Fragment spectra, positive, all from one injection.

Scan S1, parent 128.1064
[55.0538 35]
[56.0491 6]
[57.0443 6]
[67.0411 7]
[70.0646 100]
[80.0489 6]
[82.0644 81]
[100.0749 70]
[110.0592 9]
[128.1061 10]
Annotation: Composition C7H14NO+; not identified further. Estimated probability 0.92. tR 118 s.
Fragment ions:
55.0538 = C4H7+ (C3H7NO lost)
56.0491 = C3H6N+ (C4H8O lost)
70.0646 = C4H8N+ (C3H6O lost)
80.0489 = C5H6N+ (C2H8O lost)
82.0644 = C5H8N+ (C2H6O lost)
100.0749 = C5H10NO+ (C2H4 lost)
128.1061 = C7H14NO+ precursor

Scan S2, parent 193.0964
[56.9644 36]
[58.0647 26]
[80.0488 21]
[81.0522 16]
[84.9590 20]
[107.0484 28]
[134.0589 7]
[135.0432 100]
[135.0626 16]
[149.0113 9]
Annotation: Composition C10H13N2O2+; not identified further. Estimated probability 0.92. tR 109 s.
Fragment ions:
58.0647 = C3H8N+
80.0488 = C5H6N+
107.0484 = C7H7O+ (C3H6N2O lost)
134.0589 = C8H8NO+ (C2H5NO lost)
135.0432 = C8H7O2+ (C2H6N2 lost)

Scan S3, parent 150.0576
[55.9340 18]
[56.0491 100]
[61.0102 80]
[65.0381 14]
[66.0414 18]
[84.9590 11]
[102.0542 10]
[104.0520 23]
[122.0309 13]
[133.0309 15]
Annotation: [M+H]+ of C5H11NO2S. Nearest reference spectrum Methionine, OC(=O)C(N)CCSC; the fit is partial, so an isomer is as likely. Class: Carboxylic acids and derivatives. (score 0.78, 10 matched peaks). tR 121 s.
Fragment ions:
56.0491 = C3H6N+ (C2H6O2S lost)
61.0102 = C2H5S+ (C3H7NO2 lost)
102.0542 = C4H8NO2+ (CH4S lost)
104.0520 = C4H10NS+ (CH2O2 lost)
133.0309 = C5H9O2S+ (NH3 lost)

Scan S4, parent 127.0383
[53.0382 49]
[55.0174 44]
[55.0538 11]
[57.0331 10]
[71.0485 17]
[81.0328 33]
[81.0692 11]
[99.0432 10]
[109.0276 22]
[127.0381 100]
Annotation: Composition C6H7O3+; not identified further. Estimated probability 0.99. tR 132 s.
Fragment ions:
53.0382 = C4H5+ (C2H2O3 lost)
55.0174 = C3H3O+ (C3H4O2 lost)
55.0538 = C4H7+ (C2O3 lost)
57.0331 = C3H5O+ (C3H2O2 lost)
71.0485 = C4H7O+ (C2O2 lost)
81.0328 = C5H5O+ (CH2O2 lost)
99.0432 = C5H7O2+ (CO lost)
109.0276 = C6H5O2+ (H2O lost)
127.0381 = C6H7O3+ precursor

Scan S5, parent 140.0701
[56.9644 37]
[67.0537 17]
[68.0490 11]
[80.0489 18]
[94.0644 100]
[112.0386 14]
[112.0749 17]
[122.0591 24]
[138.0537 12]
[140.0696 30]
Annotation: Composition C7H10NO2+; not identified further. Estimated probability 1.00. tR 116 s.
Chance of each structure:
deferiprone, Cc1c(O)c(=O)ccn1C as [M+H]+ (7%)
5-(hydroxymethyl)-1-methylpyrrole-2-carbaldehyde, Cn1c(C=O)ccc1CO as [M+H]+ (6%)
1,4-dimethylpyridin-1-ium-2,3-diol, Cc1cc[n+](C)c(O)c1O as [M+H]+ (3%)
something else (84%)
Fragment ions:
67.0537 = C5H7+ (C2H3NO2 lost)
68.0490 = C4H6N+ (C3H4O2 lost)
80.0489 = C5H6N+ (C2H4O2 lost)
94.0644 = C6H8N+ (CH2O2 lost)
112.0386 = C5H6NO2+ (C2H4 lost)
112.0749 = C6H10NO+ (CO lost)
122.0591 = C7H8NO+ (H2O lost)
140.0696 = C7H10NO2+ precursor

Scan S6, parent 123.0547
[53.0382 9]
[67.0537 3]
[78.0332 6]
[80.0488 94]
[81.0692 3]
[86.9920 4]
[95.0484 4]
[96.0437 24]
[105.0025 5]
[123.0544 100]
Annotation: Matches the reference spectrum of Nicotinamide. Formula C6H6N2O, ion [M+H]+, structure NC(=O)c1cccnc1. Belongs to Organoheterocyclic compounds / Pyridines and derivatives. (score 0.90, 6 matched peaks). tR 109 s.
Fragment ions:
53.0382 = C4H5+ (C2H2N2O lost)
78.0332 = C5H4N+ (CH3NO lost)
80.0488 = C5H6N+ (HNCO lost)
96.0437 = C5H6NO+ (HCN lost)
123.0544 = C6H7N2O+ precursor

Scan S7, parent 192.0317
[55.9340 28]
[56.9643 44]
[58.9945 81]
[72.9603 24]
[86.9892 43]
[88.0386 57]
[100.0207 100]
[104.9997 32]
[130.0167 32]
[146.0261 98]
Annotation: Likely formula C6H9NO4S ([M+H]+, ion C6H10NO4S+). Likely class: Carboxylic acids and derivatives. Estimated probability 0.98. tR 100 s.
Chance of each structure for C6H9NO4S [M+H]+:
2-methyl-1,3-thiazolidine-2,4-dicarboxylic acid, CC1(C(=O)O)NC(C(=O)O)CS1 (36%)
2-(carboxymethyl)-1,3-thiazolidine-4-carboxylic acid, O=C(O)CC1NC(C(=O)O)CS1 (10%)
2-methyl-1,3-thiazolidine-2,5-dicarboxylic acid, CC1(C(=O)O)NCC(C(=O)O)S1 (3%)
something else (51%)
Fragment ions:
58.9945 = C2H3S+
86.9892 = C3H3OS+
88.0386 = C3H6NO2+
100.0207 = C4H6NS+ (C2H4O4 lost)
104.9997 = C3H5O2S+ (C3H5NO2 lost)
146.0261 = C5H8NO2S+ (CH2O2 lost)

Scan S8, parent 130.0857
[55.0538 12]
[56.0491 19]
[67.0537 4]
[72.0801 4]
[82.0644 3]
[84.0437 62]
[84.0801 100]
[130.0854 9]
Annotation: Composition C6H12NO2+; not identified further. Estimated probability 1.00. tR 122 s.
Fragment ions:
55.0538 = C4H7+ (C2H5NO2 lost)
56.0491 = C3H6N+ (C3H6O2 lost)
67.0537 = C5H7+ (CH5NO2 lost)
84.0437 = C4H6NO+ (C2H6O lost)
84.0801 = C5H10N+ (CH2O2 lost)
130.0854 = C6H12NO2+ precursor

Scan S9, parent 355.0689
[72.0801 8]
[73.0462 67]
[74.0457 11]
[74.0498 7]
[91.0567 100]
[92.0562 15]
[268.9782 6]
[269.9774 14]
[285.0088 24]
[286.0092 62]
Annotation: Unassigned. tR 115 s.

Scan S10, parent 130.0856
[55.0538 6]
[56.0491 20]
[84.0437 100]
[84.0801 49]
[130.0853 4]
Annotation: Composition C6H12NO2+; not identified further. Likely class: Carboxylic acids and derivatives. Estimated probability 1.00. tR 110 s.
Fragment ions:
55.0538 = C4H7+ (C2H5NO2 lost)
56.0491 = C3H6N+ (C3H6O2 lost)
84.0437 = C4H6NO+ (C2H6O lost)
84.0801 = C5H10N+ (CH2O2 lost)
130.0853 = C6H12NO2+ precursor

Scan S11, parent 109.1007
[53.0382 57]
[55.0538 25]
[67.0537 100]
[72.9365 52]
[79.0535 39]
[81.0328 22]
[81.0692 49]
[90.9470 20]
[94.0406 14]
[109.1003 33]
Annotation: Composition C8H13+; not identified further. Possibly formed in the source. Estimated probability 0.99. tR 116 s.
Fragment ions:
53.0382 = C4H5+ (C4H8 lost)
55.0538 = C4H7+ (C4H6 lost)
67.0537 = C5H7+ (C3H6 lost)
79.0535 = C6H7+ (C2H6 lost)
81.0692 = C6H9+ (C2H4 lost)
109.1003 = C8H13+ precursor

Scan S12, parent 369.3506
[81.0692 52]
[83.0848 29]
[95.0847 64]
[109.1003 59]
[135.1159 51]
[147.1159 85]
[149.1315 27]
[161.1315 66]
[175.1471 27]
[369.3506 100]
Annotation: Composition C27H45+; not identified further. Likely class: Steroids and steroid derivatives. Estimated probability 1.00. tR 100 s.
Fragment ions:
81.0692 = C6H9+
83.0848 = C6H11+
95.0847 = C7H11+
109.1003 = C8H13+
135.1159 = C10H15+
147.1159 = C11H15+
149.1315 = C11H17+
161.1315 = C12H17+
175.1471 = C13H19+
369.3506 = C27H45+ precursor

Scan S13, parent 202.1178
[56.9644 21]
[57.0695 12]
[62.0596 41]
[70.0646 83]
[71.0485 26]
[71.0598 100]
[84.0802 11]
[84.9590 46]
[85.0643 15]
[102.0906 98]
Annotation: Composition C8H16N3O3+; not identified further. Estimated probability 0.92. tR 123 s.
Fragment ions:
57.0695 = C4H9+
62.0596 = C2H8NO+
70.0646 = C4H8N+
71.0485 = C4H7O+
71.0598 = C3H7N2+
84.0802 = C5H10N+
85.0643 = C5H9O+
102.0906 = C5H12NO+

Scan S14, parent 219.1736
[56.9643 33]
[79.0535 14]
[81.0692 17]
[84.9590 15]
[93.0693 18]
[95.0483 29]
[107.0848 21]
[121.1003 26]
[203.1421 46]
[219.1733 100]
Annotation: Composition C15H23O+; not identified further. Estimated probability 1.00. tR 118 s.
Chance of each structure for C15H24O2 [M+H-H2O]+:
3,5-Di-tert-butyl-4-hydroxybenzyl alcohol, CC(C)(C)c1cc(CO)cc(C(C)(C)C)c1O (28%)
something else (72%)
Fragment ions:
79.0535 = C6H7+
81.0692 = C6H9+
93.0693 = C7H9+
95.0483 = C6H7O+
107.0848 = C8H11+
121.1003 = C9H13+ (C6H10O lost)
203.1421 = C14H19O+ (CH4 lost)
219.1733 = C15H23O+ precursor

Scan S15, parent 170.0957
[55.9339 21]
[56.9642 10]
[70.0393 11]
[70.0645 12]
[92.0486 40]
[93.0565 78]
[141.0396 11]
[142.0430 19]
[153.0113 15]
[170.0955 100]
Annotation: Composition C12H12N+; not identified further. Likely class: Benzene and substituted derivatives. Estimated probability 1.00. tR 128 s.
Fragment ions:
70.0645 = C4H8N+
92.0486 = C6H6N+ (C6H6 lost)
93.0565 = C6H7N+•
170.0955 = C12H12N+ precursor

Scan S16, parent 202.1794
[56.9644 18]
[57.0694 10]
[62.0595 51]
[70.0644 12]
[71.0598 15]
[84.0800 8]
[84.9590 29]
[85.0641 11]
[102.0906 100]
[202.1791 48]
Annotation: [M+H]+ of C11H23NO2. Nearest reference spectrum 4-Hydroxy-1-(2-hydroxyethyl)-2,2,6,6-tetramethylpiperidine, CC1(C)CC(O)CC(C)(C)N1CCO; the fit is partial, so an isomer is as likely. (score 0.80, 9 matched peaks). tR 132 s.
Fragment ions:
57.0694 = C4H9+
62.0595 = C2H8NO+
84.0800 = C5H10N+
85.0641 = C5H9O+
102.0906 = C5H12NO+
202.1791 = C11H24NO2+ precursor

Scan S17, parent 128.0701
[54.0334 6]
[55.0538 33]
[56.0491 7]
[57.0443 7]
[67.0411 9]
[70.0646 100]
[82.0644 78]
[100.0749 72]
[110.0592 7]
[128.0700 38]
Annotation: Composition C6H10NO2+; not identified further. Estimated probability 0.99. tR 117 s.
Fragment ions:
54.0334 = C3H4N+ (C3H6O2 lost)
55.0538 = C4H7+ (C2H3NO2 lost)
56.0491 = C3H6N+ (C3H4O2 lost)
70.0646 = C4H8N+ (C2H2O2 lost)
82.0644 = C5H8N+ (CH2O2 lost)
100.0749 = C5H10NO+ (CO lost)
110.0592 = C6H8NO+ (H2O lost)
128.0700 = C6H10NO2+ precursor

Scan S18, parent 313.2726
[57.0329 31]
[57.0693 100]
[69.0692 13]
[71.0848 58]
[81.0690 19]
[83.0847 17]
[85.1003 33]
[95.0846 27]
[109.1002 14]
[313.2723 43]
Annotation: Composition C19H37O3+; not identified further. Likely class: Glycerolipids. Estimated probability 1.00. tR 124 s.
Fragment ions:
57.0329 = C3H5O+
57.0693 = C4H9+
69.0692 = C5H9+
71.0848 = C5H11+
81.0690 = C6H9+
83.0847 = C6H11+
85.1003 = C6H13+
95.0846 = C7H11+
109.1002 = C8H13+
313.2723 = C19H37O3+ precursor

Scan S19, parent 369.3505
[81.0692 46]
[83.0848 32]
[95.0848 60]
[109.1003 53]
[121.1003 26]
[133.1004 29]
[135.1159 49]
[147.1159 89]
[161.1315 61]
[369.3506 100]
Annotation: Composition C27H45+; not identified further. Likely class: Steroids and steroid derivatives. Estimated probability 1.00. tR 135 s.
Fragment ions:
81.0692 = C6H9+
83.0848 = C6H11+
95.0848 = C7H11+
109.1003 = C8H13+
121.1003 = C9H13+
133.1004 = C10H13+
135.1159 = C10H15+
147.1159 = C11H15+
161.1315 = C12H17+
369.3506 = C27H45+ precursor

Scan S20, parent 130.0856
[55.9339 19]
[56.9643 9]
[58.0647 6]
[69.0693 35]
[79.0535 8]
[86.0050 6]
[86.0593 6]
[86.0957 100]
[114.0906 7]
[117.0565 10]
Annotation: Composition C6H12NO2+; not identified further. Estimated probability 0.94. tR 133 s.
Fragment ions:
58.0647 = C3H8N+ (C3H4O2 lost)
69.0693 = C5H9+ (CH3NO2 lost)
86.0593 = C4H8NO+ (C2H4O lost)
86.0957 = C5H12N+ (CO2 lost)

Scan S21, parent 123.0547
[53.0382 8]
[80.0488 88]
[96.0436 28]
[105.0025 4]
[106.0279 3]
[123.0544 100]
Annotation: Neutral formula C6H6N2O ([M+H]+); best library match Nicotinamide, SMILES NC(=O)c1cccnc1. (Pyridines and derivatives). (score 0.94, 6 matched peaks). tR 126 s.
Fragment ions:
53.0382 = C4H5+ (C2H2N2O lost)
80.0488 = C5H6N+ (HNCO lost)
96.0436 = C5H6NO+ (HCN lost)
106.0279 = C6H4NO+ (NH3 lost)
123.0544 = C6H7N2O+ precursor

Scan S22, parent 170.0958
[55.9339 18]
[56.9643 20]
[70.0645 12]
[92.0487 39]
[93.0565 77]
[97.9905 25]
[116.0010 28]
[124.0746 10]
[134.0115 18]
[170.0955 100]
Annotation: Composition C12H12N+; not identified further. Estimated probability 1.00. tR 116 s.
Fragment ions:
70.0645 = C4H8N+
92.0487 = C6H6N+ (C6H6 lost)
93.0565 = C6H7N+•
170.0955 = C12H12N+ precursor

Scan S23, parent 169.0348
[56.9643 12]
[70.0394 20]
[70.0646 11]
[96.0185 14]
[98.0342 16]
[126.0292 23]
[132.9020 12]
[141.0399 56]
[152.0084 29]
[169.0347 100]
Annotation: Level 3: C5H4N4O3 | [M+H]+ | Uric acid or isomer | O=c1[nH]c(=O)c2[nH]c(=O)[nH]c2[nH]1. (Organoheterocyclic compounds / Imidazopyrimidines). tR 120 s.
Fragment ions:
96.0185 = C3H2N3O+ (C2H3NO2 lost)
98.0342 = C3H4N3O+ (C2HNO2 lost)
126.0292 = C4H4N3O2+ (HNCO lost)
141.0399 = C4H5N4O2+ (CO lost)
169.0347 = C5H5N4O3+ precursor

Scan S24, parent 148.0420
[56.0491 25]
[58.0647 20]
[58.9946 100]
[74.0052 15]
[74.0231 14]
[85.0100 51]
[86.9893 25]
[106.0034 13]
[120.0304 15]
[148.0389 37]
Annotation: Composition C5H10NO2S+; not identified further. Estimated probability 0.99. tR 121 s.
Fragment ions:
56.0491 = C3H6N+ (C2H4O2S lost)
58.0647 = C3H8N+ (C2H2O2S lost)
58.9946 = C2H3S+ (C3H7NO2 lost)
74.0052 = C2H4NS+ (C3H6O2 lost)
74.0231 = C2H4NO2+ (C3H6S lost)
85.0100 = C4H5S+ (CH5NO2 lost)
86.9893 = C3H3OS+ (C2H7NO lost)

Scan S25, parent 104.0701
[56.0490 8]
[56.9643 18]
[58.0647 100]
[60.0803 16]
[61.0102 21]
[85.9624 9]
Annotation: Likely formula C4H9NO2 ([M+H]+, ion C4H10NO2+). Likely class: Carboxylic acids and derivatives. Estimated probability 0.99. tR 117 s.
Chance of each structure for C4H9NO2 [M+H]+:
2-aminobutyric acid, CCC(N)C(=O)O (10%)
N-Ethylglycine, CCNCC(=O)O (3%)
Dimethylglycine, CN(C)CC(=O)O (3%)
something else (84%)
Fragment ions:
56.0490 = C3H6N+ (CH4O2 lost)
58.0647 = C3H8N+ (CH2O2 lost)
60.0803 = C3H10N+ (CO2 lost)

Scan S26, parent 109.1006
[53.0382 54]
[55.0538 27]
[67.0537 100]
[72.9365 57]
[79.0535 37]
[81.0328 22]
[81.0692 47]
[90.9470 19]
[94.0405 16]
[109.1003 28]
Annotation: Composition C8H13+; not identified further. Possibly formed in the source. Estimated probability 0.99. tR 128 s.
Fragment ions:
53.0382 = C4H5+ (C4H8 lost)
55.0538 = C4H7+ (C4H6 lost)
67.0537 = C5H7+ (C3H6 lost)
79.0535 = C6H7+ (C2H6 lost)
81.0692 = C6H9+ (C2H4 lost)
109.1003 = C8H13+ precursor

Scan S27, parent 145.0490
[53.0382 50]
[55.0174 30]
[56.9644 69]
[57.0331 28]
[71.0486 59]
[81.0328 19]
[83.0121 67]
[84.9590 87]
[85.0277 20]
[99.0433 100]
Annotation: Composition C6H9O4+; not identified further. Estimated probability 0.99. tR 107 s.
Fragment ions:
53.0382 = C4H5+ (C2H4O4 lost)
55.0174 = C3H3O+ (C3H6O3 lost)
57.0331 = C3H5O+ (C3H4O3 lost)
71.0486 = C4H7O+ (C2H2O3 lost)
81.0328 = C5H5O+ (CH2O2 + H2O lost)
83.0121 = C4H3O2+ (C2H6O2 lost)
85.0277 = C4H5O2+ (C2H4O2 lost)
99.0433 = C5H7O2+ (CH2O2 lost)

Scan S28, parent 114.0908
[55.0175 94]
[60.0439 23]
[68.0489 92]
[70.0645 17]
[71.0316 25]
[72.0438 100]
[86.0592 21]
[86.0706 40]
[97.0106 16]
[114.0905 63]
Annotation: Composition C6H12NO+; not identified further. Estimated probability 1.00. tR 118 s.
Chance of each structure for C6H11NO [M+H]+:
Caprolactam, OC1=NCCCCC1 (32%)
2-imino-4-methylpentanal, CC(C)CC(=N)C=O (5%)
2-iminohexanal, CCCCC(=N)C=O (5%)
something else (58%)
Fragment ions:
55.0175 = C3H3O+ (C3H9N lost)
60.0439 = C2H6NO+ (C4H6 lost)
68.0489 = C4H6N+ (C2H6O lost)
70.0645 = C4H8N+ (C2H4O lost)
72.0438 = C3H6NO+ (C3H6 lost)
86.0592 = C4H8NO+ (C2H4 lost)
114.0905 = C6H12NO+ precursor

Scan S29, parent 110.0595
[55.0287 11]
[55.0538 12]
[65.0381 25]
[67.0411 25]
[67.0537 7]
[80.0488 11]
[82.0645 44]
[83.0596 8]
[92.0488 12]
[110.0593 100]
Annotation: Likely formula C6H7NO ([M+H]+, ion C6H8NO+). Estimated probability 0.75. tR 115 s.
Fragment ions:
55.0538 = C4H7+ (C2HNO lost)
65.0381 = C5H5+ (CH3NO lost)
67.0537 = C5H7+ (HNCO lost)
80.0488 = C5H6N+ (CH2O lost)
82.0645 = C5H8N+ (CO lost)
92.0488 = C6H6N+ (H2O lost)
110.0593 = C6H8NO+ precursor

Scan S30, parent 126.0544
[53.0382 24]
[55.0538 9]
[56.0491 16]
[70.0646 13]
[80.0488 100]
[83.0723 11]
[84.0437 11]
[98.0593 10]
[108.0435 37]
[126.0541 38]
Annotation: Likely formula C6H7NO2 ([M+H]+, ion C6H8NO2+). Estimated probability 0.77. tR 112 s.
Chance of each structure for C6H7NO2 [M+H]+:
4-Aminocatechol, Nc1ccc(O)c(O)c1 (12%)
4-iminocyclohexa-1,5-diene-1,3-diol, N=C1C=CC(O)=CC1O (4%)
3-aminobenzene-1,2-diol, Nc1cccc(O)c1O (3%)
something else (81%)
Fragment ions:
53.0382 = C4H5+ (C2H3NO2 lost)
55.0538 = C4H7+ (C2HNO2 lost)
56.0491 = C3H6N+ (C3H2O2 lost)
70.0646 = C4H8N+ (C2O2 lost)
80.0488 = C5H6N+ (CH2O2 lost)
84.0437 = C4H6NO+ (C2H2O lost)
98.0593 = C5H8NO+ (CO lost)
108.0435 = C6H6NO+ (H2O lost)
126.0541 = C6H8NO2+ precursor

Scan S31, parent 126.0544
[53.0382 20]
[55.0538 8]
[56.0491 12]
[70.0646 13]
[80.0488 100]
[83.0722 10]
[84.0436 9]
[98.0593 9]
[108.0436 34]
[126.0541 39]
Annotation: Likely formula C6H7NO2 ([M+H]+, ion C6H8NO2+). Estimated probability 0.76. tR 124 s.
Chance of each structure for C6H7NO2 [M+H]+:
4-Aminocatechol, Nc1ccc(O)c(O)c1 (11%)
4-iminocyclohexa-1,5-diene-1,3-diol, N=C1C=CC(O)=CC1O (4%)
3-aminobenzene-1,2-diol, Nc1cccc(O)c1O (3%)
something else (82%)
Fragment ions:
53.0382 = C4H5+ (C2H3NO2 lost)
55.0538 = C4H7+ (C2HNO2 lost)
56.0491 = C3H6N+ (C3H2O2 lost)
70.0646 = C4H8N+ (C2O2 lost)
80.0488 = C5H6N+ (CH2O2 lost)
84.0436 = C4H6NO+ (C2H2O lost)
98.0593 = C5H8NO+ (CO lost)
108.0436 = C6H6NO+ (H2O lost)
126.0541 = C6H8NO2+ precursor

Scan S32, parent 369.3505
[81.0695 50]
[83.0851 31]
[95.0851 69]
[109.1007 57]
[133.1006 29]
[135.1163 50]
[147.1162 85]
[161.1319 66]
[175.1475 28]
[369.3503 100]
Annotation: Composition C27H45+; not identified further. Likely class: Steroids and steroid derivatives. Estimated probability 1.00. tR 112 s.
Chance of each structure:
Cholestan-3-One, CC(C)CCCC(C)C1CCC2C3CCC4CC(=O)CCC4(C)C3CCC12C as [M+H-H2O]+ (18%)
5-beta-cholestan-3-beta,6-beta-diol, CC(C)CCCC(C)C1CCC2C3CC(O)C4CC(O)CCC4(C)C3CCC12C as [M+H-2H2O]+ (7%)
5beta-cholestane-3alpha,7alpha-diol, CC(C)CCCC(C)C1CCC2C3C(O)CC4CC(O)CCC4(C)C3CCC12C as [M+H-2H2O]+ (6%)
5alpha-Hydroxycholesterol, CC(C)CCCC(C)C1CCC2C3CCC4(O)CC(O)CCC4(C)C3CCC12C as [M+H-2H2O]+ (6%)
CC(C)CCCC(C)C1CCC2C3CCC4CC(O)CC(O)C4(C)C3CCC12C as [M+H-2H2O]+ (5%)
something else (58%)
Fragment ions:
81.0695 = C6H9+
83.0851 = C6H11+
95.0851 = C7H11+
109.1007 = C8H13+
133.1006 = C10H13+
135.1163 = C10H15+
147.1162 = C11H15+
161.1319 = C12H17+
175.1475 = C13H19+
369.3503 = C27H45+ precursor

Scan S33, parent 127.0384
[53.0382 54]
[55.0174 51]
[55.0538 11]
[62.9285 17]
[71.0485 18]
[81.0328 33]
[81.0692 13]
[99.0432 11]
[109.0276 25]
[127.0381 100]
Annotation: Composition C6H7O3+; not identified further. Estimated probability 0.99. tR 114 s.
Fragment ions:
53.0382 = C4H5+ (C2H2O3 lost)
55.0174 = C3H3O+ (C3H4O2 lost)
55.0538 = C4H7+ (C2O3 lost)
71.0485 = C4H7O+ (C2O2 lost)
81.0328 = C5H5O+ (CH2O2 lost)
99.0432 = C5H7O2+ (CO lost)
109.0276 = C6H5O2+ (H2O lost)
127.0381 = C6H7O3+ precursor

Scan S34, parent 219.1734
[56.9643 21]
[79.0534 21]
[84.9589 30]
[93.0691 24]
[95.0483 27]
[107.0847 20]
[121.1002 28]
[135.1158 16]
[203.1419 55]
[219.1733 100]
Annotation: Composition C15H23O+; not identified further. Estimated probability 1.00. tR 133 s.
Chance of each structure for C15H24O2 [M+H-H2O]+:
3,5-Di-tert-butyl-4-hydroxybenzyl alcohol, CC(C)(C)c1cc(CO)cc(C(C)(C)C)c1O (28%)
something else (72%)
Fragment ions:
79.0534 = C6H7+
93.0691 = C7H9+
95.0483 = C6H7O+
107.0847 = C8H11+
121.1002 = C9H13+ (C6H10O lost)
135.1158 = C10H15+ (C5H8O lost)
203.1419 = C14H19O+ (CH4 lost)
219.1733 = C15H23O+ precursor

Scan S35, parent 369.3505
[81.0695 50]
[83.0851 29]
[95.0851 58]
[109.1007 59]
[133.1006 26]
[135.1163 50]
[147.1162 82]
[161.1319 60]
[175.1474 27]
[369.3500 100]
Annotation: Composition C27H45+; not identified further. Likely class: Steroids and steroid derivatives. Estimated probability 1.00. tR 123 s.
Chance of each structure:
Cholestan-3-One, CC(C)CCCC(C)C1CCC2C3CCC4CC(=O)CCC4(C)C3CCC12C as [M+H-H2O]+ (18%)
5-beta-cholestan-3-beta,6-beta-diol, CC(C)CCCC(C)C1CCC2C3CC(O)C4CC(O)CCC4(C)C3CCC12C as [M+H-2H2O]+ (7%)
5beta-cholestane-3alpha,7alpha-diol, CC(C)CCCC(C)C1CCC2C3C(O)CC4CC(O)CCC4(C)C3CCC12C as [M+H-2H2O]+ (6%)
5alpha-Hydroxycholesterol, CC(C)CCCC(C)C1CCC2C3CCC4(O)CC(O)CCC4(C)C3CCC12C as [M+H-2H2O]+ (6%)
CC(C)CCCC(C)C1CCC2C3CCC4CC(O)CC(O)C4(C)C3CCC12C as [M+H-2H2O]+ (5%)
something else (58%)
Fragment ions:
81.0695 = C6H9+
83.0851 = C6H11+
95.0851 = C7H11+
109.1007 = C8H13+
133.1006 = C10H13+
135.1163 = C10H15+
147.1162 = C11H15+
161.1319 = C12H17+
175.1474 = C13H19+
369.3500 = C27H45+ precursor

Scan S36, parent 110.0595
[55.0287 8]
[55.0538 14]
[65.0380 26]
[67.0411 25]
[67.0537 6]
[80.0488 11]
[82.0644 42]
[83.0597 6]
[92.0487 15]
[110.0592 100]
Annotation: Composition C6H8NO+; not identified further. Estimated probability 1.00. tR 127 s.
Fragment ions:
55.0538 = C4H7+ (C2HNO lost)
65.0380 = C5H5+ (CH3NO lost)
67.0537 = C5H7+ (HNCO lost)
80.0488 = C5H6N+ (CH2O lost)
82.0644 = C5H8N+ (CO lost)
92.0487 = C6H6N+ (H2O lost)
110.0592 = C6H8NO+ precursor

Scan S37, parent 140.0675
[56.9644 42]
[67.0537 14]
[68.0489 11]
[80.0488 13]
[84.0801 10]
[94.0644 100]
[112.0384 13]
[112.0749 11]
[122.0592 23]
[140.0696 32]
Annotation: Composition C7H10NO2+; not identified further. Estimated probability 0.92. tR 120 s.
Fragment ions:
67.0537 = C5H7+ (C2H3NO2 lost)
68.0489 = C4H6N+ (C3H4O2 lost)
80.0488 = C5H6N+ (C2H4O2 lost)
84.0801 = C5H10N+ (C2O2 lost)
94.0644 = C6H8N+ (CH2O2 lost)
112.0384 = C5H6NO2+ (C2H4 lost)
112.0749 = C6H10NO+ (CO lost)
122.0592 = C7H8NO+ (H2O lost)
140.0696 = C7H10NO2+ precursor

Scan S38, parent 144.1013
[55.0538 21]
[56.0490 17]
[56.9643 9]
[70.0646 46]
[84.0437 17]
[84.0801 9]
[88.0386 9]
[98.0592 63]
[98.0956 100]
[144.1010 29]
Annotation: Composition C7H14NO2+; not identified further. Estimated probability 0.99. tR 124 s.
Fragment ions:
55.0538 = C4H7+ (C3H7NO2 lost)
56.0490 = C3H6N+ (C4H8O2 lost)
70.0646 = C4H8N+ (C3H6O2 lost)
84.0437 = C4H6NO+ (C3H8O lost)
84.0801 = C5H10N+ (C2H4O2 lost)
88.0386 = C3H6NO2+ (C4H8 lost)
98.0592 = C5H8NO+ (C2H6O lost)
98.0956 = C6H12N+ (CH2O2 lost)
144.1010 = C7H14NO2+ precursor

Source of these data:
Organism: Homo sapiens
Instrument: Orbitrap Fusion Lumos
Extract: cold ethanol protein precipitation
Material: plasma (NIST RM 8231 suite)
Group: suite 2 material B
Method: C18 HSS T3, positive mode
Project: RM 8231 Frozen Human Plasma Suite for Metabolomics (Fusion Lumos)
